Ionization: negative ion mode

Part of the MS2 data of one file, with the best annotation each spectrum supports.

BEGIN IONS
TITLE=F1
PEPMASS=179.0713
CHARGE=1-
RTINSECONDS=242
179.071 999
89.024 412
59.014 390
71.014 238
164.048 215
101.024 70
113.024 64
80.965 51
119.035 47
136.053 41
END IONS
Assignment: Composition C10H11O3-; not identified further. Estimated probability 1.00.
Peaks: 59.014 C2H3O2-; 71.014 C3H3O2-; 89.024 C3H5O3- (loss of C7H6); 101.024 C4H5O3- (loss of C6H6); 113.024 C5H5O3- (loss of C5H6); 136.053 C8H8O2-•; 164.048 C9H8O3-•; 179.071 precursor

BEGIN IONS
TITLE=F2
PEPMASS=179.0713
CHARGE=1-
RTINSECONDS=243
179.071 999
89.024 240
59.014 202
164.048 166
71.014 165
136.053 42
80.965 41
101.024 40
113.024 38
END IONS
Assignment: Composition C10H11O3-; not identified further. Estimated probability 1.00.
Peaks: 59.014 C2H3O2-; 71.014 C3H3O2-; 89.024 C3H5O3- (loss of C7H6); 101.024 C4H5O3- (loss of C6H6); 113.024 C5H5O3- (loss of C5H6); 136.053 C8H8O2-•; 164.048 C9H8O3-•; 179.071 precursor

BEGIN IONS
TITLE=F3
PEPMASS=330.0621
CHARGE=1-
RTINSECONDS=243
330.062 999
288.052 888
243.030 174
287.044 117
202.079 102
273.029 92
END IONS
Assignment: C16H12NO7-; most likely C16H13NO7 as [M-H]-. No structure assigned. Estimated probability 0.83.
Peaks: 243.030 C13H7O5- (loss of C3H5NO2); 273.029 C13H7NO6-•; 287.044 C14H9NO6-•; 288.052 C14H10NO6- (loss of C2H2O); 330.062 precursor
Ranked candidates for C16H13NO7 [M-H]-: CC(=O)C1=C(O)C=C2Oc3c(C(N)=O)c(O)cc(O)c3C2(C)C1=O 0.37; CC(=O)Oc1c(C)c2c(N3C(=O)CCC3=O)cc(O)cc2oc1=O 0.04; something else 0.59

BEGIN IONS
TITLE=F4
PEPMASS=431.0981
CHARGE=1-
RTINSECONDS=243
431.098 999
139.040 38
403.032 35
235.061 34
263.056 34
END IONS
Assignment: Composition C21H19O10-; not identified further. Estimated probability 0.90.
Peaks: 139.040 C7H7O3-; 235.061 C12H11O5-; 263.056 C13H11O6-; 431.098 precursor

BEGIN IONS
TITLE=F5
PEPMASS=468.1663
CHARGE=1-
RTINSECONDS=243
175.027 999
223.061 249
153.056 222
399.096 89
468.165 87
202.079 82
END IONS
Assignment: Best formula C25H27NO8 as [M-H]-; not identified further.
Peaks: 153.056 C8H9O3-; 175.027 C9H5NO3-•; 223.061 C11H11O5-; 468.165 precursor

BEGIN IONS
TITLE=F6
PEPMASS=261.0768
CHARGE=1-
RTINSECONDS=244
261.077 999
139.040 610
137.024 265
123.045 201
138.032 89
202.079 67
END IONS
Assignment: Composition C14H13O5-; not identified further. Class: Benzene and substituted derivatives. Estimated probability 1.00.
Peaks: 123.045 C7H7O2-; 137.024 C7H5O3-; 138.032 C7H6O3-•; 139.040 C7H7O3-; 261.077 precursor

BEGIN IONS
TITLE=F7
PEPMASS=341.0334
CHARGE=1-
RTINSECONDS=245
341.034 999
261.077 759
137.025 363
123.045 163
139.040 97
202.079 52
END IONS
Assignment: C14H13O8S-; most likely C14H14O8S as [M-H]-. No structure assigned. Class: Benzene and substituted derivatives. Estimated probability 0.99.
Peaks: 123.045 C7H7O2-; 137.025 C7H5O3-; 139.040 C7H7O3-; 261.077 C14H13O5- (loss of SO3); 341.034 precursor
Ranked candidates for C14H14O8S [M-H]-: Cc1cc(O)c(O)c(Oc2c(O)cc(C)cc2OS(=O)(=O)O)c1 (in silico) 0.05; Cc1cc(O)c(O)c(Oc2cc(C)cc(OS(=O)(=O)O)c2O)c1 (in silico) 0.03; Cc1cc(O)c(O)c(Oc2cc(C)cc(O)c2OS(=O)(=O)O)c1 (in silico) 0.03; something else 0.89

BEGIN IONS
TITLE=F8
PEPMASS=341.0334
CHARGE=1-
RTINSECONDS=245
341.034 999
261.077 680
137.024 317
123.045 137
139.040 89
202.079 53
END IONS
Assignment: C14H13O8S-; most likely C14H14O8S as [M-H]-. No structure assigned. Class: Benzene and substituted derivatives. Estimated probability 0.99.
Peaks: 123.045 C7H7O2-; 137.024 C7H5O3-; 139.040 C7H7O3-; 261.077 C14H13O5- (loss of SO3); 341.034 precursor
Ranked candidates for C14H14O8S [M-H]-: Cc1cc(O)c(O)c(Oc2c(O)cc(C)cc2OS(=O)(=O)O)c1 (in silico) 0.05; Cc1cc(O)c(O)c(Oc2cc(C)cc(OS(=O)(=O)O)c2O)c1 (in silico) 0.03; Cc1cc(O)c(O)c(Oc2cc(C)cc(O)c2OS(=O)(=O)O)c1 (in silico) 0.03; something else 0.89

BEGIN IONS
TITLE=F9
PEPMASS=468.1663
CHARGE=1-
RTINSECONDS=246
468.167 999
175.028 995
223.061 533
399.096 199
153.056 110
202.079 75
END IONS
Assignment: Formula only (level 4): C25H27NO8, [M-H]-.
Peaks: 153.056 C8H9O3-; 175.028 C9H5NO3-•; 223.061 C11H11O5-; 399.096 C20H17NO8-•; 468.167 precursor

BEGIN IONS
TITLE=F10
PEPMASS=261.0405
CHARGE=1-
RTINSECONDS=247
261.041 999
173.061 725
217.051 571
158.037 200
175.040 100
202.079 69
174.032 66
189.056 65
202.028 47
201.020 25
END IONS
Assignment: C13H9O6-; most likely C13H10O6 as [M-H]-. No structure assigned. Estimated probability 0.99.
Peaks: 158.037 C10H6O2-•; 173.061 C11H9O2- (loss of C2O4); 175.040 C10H7O3- (loss of C3H2O3); 189.056 C11H9O3- (loss of C2O3); 217.051 C12H9O4- (loss of CO2); 261.041 precursor
Ranked candidates for C13H10O6 [M-H]-: 2-(4-methoxyphenyl)furan-3,4-dicarboxylic acid, COc1ccc(-c2occ(C(=O)O)c2C(=O)O)cc1 0.48; COc1cc(O)c2c(=O)oc(C=CC(=O)O)cc2c1 0.16; something else 0.36

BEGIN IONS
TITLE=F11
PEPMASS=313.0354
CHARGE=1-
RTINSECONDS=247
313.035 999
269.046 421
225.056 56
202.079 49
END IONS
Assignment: C16H9O7-; most likely C16H10O7 as [M-H]-. No structure assigned. Estimated probability 1.00.
Peaks: 225.056 C14H9O3- (loss of C2O4); 269.046 C15H9O5- (loss of CO2); 313.035 precursor
Ranked candidates for C16H10O7 [M-H]-: Laccaic acid D, Cc1c(C(=O)O)c(O)cc2c1C(=O)c1c(O)cc(O)cc1C2=O 0.23; Porphyrilic acid, Cc1cc(O)c2c(oc3cc(O)c4c(c32)COC4=O)c1C(=O)O 0.08; Endocrocin, Cc1cc2c(c(O)c1C(=O)O)C(=O)c1c(O)cc(O)cc1C2=O 0.05; something else 0.64

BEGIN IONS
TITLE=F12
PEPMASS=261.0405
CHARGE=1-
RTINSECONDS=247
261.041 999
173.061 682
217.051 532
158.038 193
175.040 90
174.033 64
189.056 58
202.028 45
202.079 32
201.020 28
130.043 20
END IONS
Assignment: C13H9O6-; most likely C13H10O6 as [M-H]-. No structure assigned. Estimated probability 0.99.
Peaks: 158.038 C10H6O2-•; 173.061 C11H9O2- (loss of C2O4); 175.040 C10H7O3- (loss of C3H2O3); 189.056 C11H9O3- (loss of C2O3); 217.051 C12H9O4- (loss of CO2); 261.041 precursor
Ranked candidates for C13H10O6 [M-H]-: 2-(4-methoxyphenyl)furan-3,4-dicarboxylic acid, COc1ccc(-c2occ(C(=O)O)c2C(=O)O)cc1 0.48; COc1cc(O)c2c(=O)oc(C=CC(=O)O)cc2c1 0.16; something else 0.36

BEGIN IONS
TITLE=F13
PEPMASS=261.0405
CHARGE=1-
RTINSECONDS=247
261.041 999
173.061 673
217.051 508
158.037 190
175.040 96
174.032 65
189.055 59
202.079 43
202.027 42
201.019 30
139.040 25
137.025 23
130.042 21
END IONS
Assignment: C13H9O6-; most likely C13H10O6 as [M-H]-. No structure assigned. Estimated probability 0.99.
Peaks: 158.037 C10H6O2-•; 173.061 C11H9O2- (loss of C2O4); 175.040 C10H7O3- (loss of C3H2O3); 189.055 C11H9O3- (loss of C2O3); 217.051 C12H9O4- (loss of CO2); 261.041 precursor
Ranked candidates for C13H10O6 [M-H]-: 2-(4-methoxyphenyl)furan-3,4-dicarboxylic acid, COc1ccc(-c2occ(C(=O)O)c2C(=O)O)cc1 0.48; COc1cc(O)c2c(=O)oc(C=CC(=O)O)cc2c1 0.16; something else 0.36

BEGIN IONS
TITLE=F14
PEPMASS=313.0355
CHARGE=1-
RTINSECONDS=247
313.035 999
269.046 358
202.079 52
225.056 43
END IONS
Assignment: C16H9O7-; most likely C16H10O7 as [M-H]-. No structure assigned. Estimated probability 1.00.
Peaks: 225.056 C14H9O3- (loss of C2O4); 269.046 C15H9O5- (loss of CO2); 313.035 precursor
Ranked candidates for C16H10O7 [M-H]-: Laccaic acid D, Cc1c(C(=O)O)c(O)cc2c1C(=O)c1c(O)cc(O)cc1C2=O 0.23; Porphyrilic acid, Cc1cc(O)c2c(oc3cc(O)c4c(c32)COC4=O)c1C(=O)O 0.08; Endocrocin, Cc1cc2c(c(O)c1C(=O)O)C(=O)c1c(O)cc(O)cc1C2=O 0.05; something else 0.64

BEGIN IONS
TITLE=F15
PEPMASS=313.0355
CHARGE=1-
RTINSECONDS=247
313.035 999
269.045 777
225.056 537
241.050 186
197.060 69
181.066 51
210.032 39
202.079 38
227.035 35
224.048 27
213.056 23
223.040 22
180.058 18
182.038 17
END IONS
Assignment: C16H9O7-; most likely C16H10O7 as [M-H]-. No structure assigned. Estimated probability 0.98.
Peaks: 181.066 C13H9O-; 197.060 C13H9O2-; 225.056 C14H9O3- (loss of C2O4); 227.035 C13H7O4- (loss of C3H2O3); 241.050 C14H9O4- (loss of C2O3); 269.045 C15H9O5- (loss of CO2); 313.035 precursor

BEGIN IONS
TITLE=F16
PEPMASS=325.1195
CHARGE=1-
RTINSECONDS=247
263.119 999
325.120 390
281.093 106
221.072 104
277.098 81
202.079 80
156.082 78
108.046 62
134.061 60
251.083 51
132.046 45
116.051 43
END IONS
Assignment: C18H17N2O4-; most likely C18H18N2O4 as [M-H]-. No structure assigned. Estimated probability 0.93.
Peaks: 108.046 C6H6NO-; 116.051 C8H6N-; 132.046 C8H6NO-; 134.061 C8H8NO-; 156.082 C11H10N-; 221.072 C14H9N2O-; 251.083 C15H11N2O2- (loss of C3H6O2); 263.119 C17H15N2O- (loss of CH2O3); 277.098 C17H13N2O2- (loss of CH4O2); 281.093 C16H13N2O3- (loss of C2H4O); 325.120 precursor

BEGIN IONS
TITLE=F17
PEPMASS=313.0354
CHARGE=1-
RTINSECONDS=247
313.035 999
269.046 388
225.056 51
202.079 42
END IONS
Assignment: C16H9O7-; most likely C16H10O7 as [M-H]-. No structure assigned. Estimated probability 1.00.
Peaks: 225.056 C14H9O3- (loss of C2O4); 269.046 C15H9O5- (loss of CO2); 313.035 precursor
Ranked candidates for C16H10O7 [M-H]-: Laccaic acid D, Cc1c(C(=O)O)c(O)cc2c1C(=O)c1c(O)cc(O)cc1C2=O 0.23; Porphyrilic acid, Cc1cc(O)c2c(oc3cc(O)c4c(c32)COC4=O)c1C(=O)O 0.08; Endocrocin, Cc1cc2c(c(O)c1C(=O)O)C(=O)c1c(O)cc(O)cc1C2=O 0.05; something else 0.64

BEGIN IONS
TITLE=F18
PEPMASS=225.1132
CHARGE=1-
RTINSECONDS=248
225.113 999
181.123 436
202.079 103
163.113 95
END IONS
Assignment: C12H17O4-; most likely C12H18O4 as [M-H]-. No structure assigned. Estimated probability 0.98.
Peaks: 163.113 C11H15O- (loss of CH2O3); 181.123 C11H17O2- (loss of CO2); 225.113 precursor

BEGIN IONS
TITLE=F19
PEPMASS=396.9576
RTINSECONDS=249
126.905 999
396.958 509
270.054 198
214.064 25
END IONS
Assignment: Not annotated.

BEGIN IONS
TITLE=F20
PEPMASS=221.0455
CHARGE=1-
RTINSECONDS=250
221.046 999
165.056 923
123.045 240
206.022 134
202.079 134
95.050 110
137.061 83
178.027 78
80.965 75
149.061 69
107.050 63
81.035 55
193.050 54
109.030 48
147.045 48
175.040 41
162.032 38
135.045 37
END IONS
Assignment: C11H9O5-; most likely C11H10O5 as [M-H]-. No structure assigned. Estimated probability 0.97.
Peaks: 81.035 C5H5O-; 107.050 C7H7O-; 109.030 C6H5O2-; 123.045 C7H7O2- (loss of C4H2O3); 135.045 C8H7O2- (loss of C3H2O3); 137.061 C8H9O2- (loss of C3O3); 147.045 C9H7O2- (loss of C2H2O3); 149.061 C9H9O2- (loss of C2O3); 165.056 C9H9O3- (loss of C2O2); 175.040 C10H7O3- (loss of CH2O2); 193.050 C10H9O4- (loss of CO); 206.022 C10H6O5-•; 221.046 precursor

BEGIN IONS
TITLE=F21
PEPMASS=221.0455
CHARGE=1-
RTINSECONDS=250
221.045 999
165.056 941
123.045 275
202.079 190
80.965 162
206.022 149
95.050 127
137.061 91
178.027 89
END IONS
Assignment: C11H9O5-; most likely C11H10O5 as [M-H]-. No structure assigned. Estimated probability 0.99.
Peaks: 123.045 C7H7O2- (loss of C4H2O3); 137.061 C8H9O2- (loss of C3O3); 165.056 C9H9O3- (loss of C2O2); 206.022 C10H6O5-•; 221.045 precursor

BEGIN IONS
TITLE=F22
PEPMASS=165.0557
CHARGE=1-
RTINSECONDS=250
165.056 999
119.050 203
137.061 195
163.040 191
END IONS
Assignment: Composition C9H9O3-; not identified further. Estimated probability 1.00.
Peaks: 119.050 C8H7O- (loss of CH2O2); 137.061 C8H9O2- (loss of CO); 165.056 precursor

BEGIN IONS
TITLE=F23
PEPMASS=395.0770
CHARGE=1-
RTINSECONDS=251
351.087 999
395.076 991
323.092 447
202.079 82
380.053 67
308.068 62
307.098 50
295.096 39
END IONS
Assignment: C21H15O8-; most likely C21H16O8 as [M-H]-. No structure assigned. Estimated probability 0.98.
Peaks: 307.098 C19H15O4- (loss of C2O4); 323.092 C19H15O5- (loss of C2O3); 351.087 C20H15O6- (loss of CO2); 395.076 precursor

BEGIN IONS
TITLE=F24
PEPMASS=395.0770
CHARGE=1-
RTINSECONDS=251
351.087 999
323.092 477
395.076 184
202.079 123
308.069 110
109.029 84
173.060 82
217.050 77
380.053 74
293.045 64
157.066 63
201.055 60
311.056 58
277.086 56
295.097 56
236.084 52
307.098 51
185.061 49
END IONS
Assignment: C21H15O8-; most likely C21H16O8 as [M-H]-. No structure assigned. Estimated probability 0.90.
Peaks: 109.029 C6H5O2-; 157.066 C11H9O-; 173.060 C11H9O2-; 185.061 C12H9O2-; 201.055 C12H9O3-; 217.050 C12H9O4-; 293.045 C17H9O5-; 295.097 C18H15O4- (loss of C3O4); 307.098 C19H15O4- (loss of C2O4); 308.069 C18H12O5-•; 311.056 C17H11O6- (loss of C4H4O2); 323.092 C19H15O5- (loss of C2O3); 351.087 C20H15O6- (loss of CO2); 395.076 precursor

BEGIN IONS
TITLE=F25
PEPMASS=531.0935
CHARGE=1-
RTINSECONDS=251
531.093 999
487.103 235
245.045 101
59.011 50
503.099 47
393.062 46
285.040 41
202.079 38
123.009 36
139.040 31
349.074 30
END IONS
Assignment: C28H19O11-; most likely C28H20O11 as [M-H]-. No structure assigned. Estimated probability 0.76.
Peaks: 139.040 C7H7O3-; 245.045 C13H9O5-; 285.040 C15H9O6-; 393.062 C21H13O8-; 487.103 C27H19O9- (loss of CO2); 503.099 C27H19O10- (loss of CO); 531.093 precursor

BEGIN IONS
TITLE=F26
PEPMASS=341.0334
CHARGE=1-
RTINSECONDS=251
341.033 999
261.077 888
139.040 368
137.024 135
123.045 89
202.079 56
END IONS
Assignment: C14H13O8S-; most likely C14H14O8S as [M-H]-. No structure assigned. Class: Benzene and substituted derivatives. Estimated probability 0.99.
Peaks: 123.045 C7H7O2-; 137.024 C7H5O3-; 139.040 C7H7O3-; 261.077 C14H13O5- (loss of SO3); 341.033 precursor
Ranked candidates for C14H14O8S [M-H]-: Cc1cc(O)c(O)c(Oc2c(O)cc(C)cc2OS(=O)(=O)O)c1 (in silico) 0.05; Cc1cc(O)c(O)c(Oc2cc(C)cc(OS(=O)(=O)O)c2O)c1 (in silico) 0.03; Cc1cc(O)c(O)c(Oc2cc(C)cc(O)c2OS(=O)(=O)O)c1 (in silico) 0.03; something else 0.89

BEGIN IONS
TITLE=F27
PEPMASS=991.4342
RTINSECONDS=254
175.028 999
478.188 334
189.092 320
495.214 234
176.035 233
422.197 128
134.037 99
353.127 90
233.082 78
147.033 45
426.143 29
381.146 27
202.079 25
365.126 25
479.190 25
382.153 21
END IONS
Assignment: Unassigned.

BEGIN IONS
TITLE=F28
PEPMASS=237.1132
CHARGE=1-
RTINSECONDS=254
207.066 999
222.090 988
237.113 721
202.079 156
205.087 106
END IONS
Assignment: C13H17O4-; most likely C13H18O4 as [M-H]-. No structure assigned. Estimated probability 0.99.
Peaks: 205.087 C12H13O3- (loss of CH4O); 207.066 C11H11O4- (loss of C2H6); 222.090 C12H14O4-•; 237.113 precursor

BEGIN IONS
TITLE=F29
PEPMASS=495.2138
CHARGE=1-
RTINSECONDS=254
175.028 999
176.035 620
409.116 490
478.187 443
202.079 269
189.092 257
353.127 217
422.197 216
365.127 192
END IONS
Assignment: Composition C27H31N2O7-; not identified further. Estimated probability 0.96.
Peaks: 175.028 C9H5NO3-•; 176.035 C9H6NO3-; 189.092 C12H13O2-; 353.127 C20H19NO5-•; 365.127 C21H19NO5-•; 409.116 C22H19NO7-•; 422.197 C25H28NO5- (loss of C2H3NO2); 478.187 C27H28NO7- (loss of NH3)
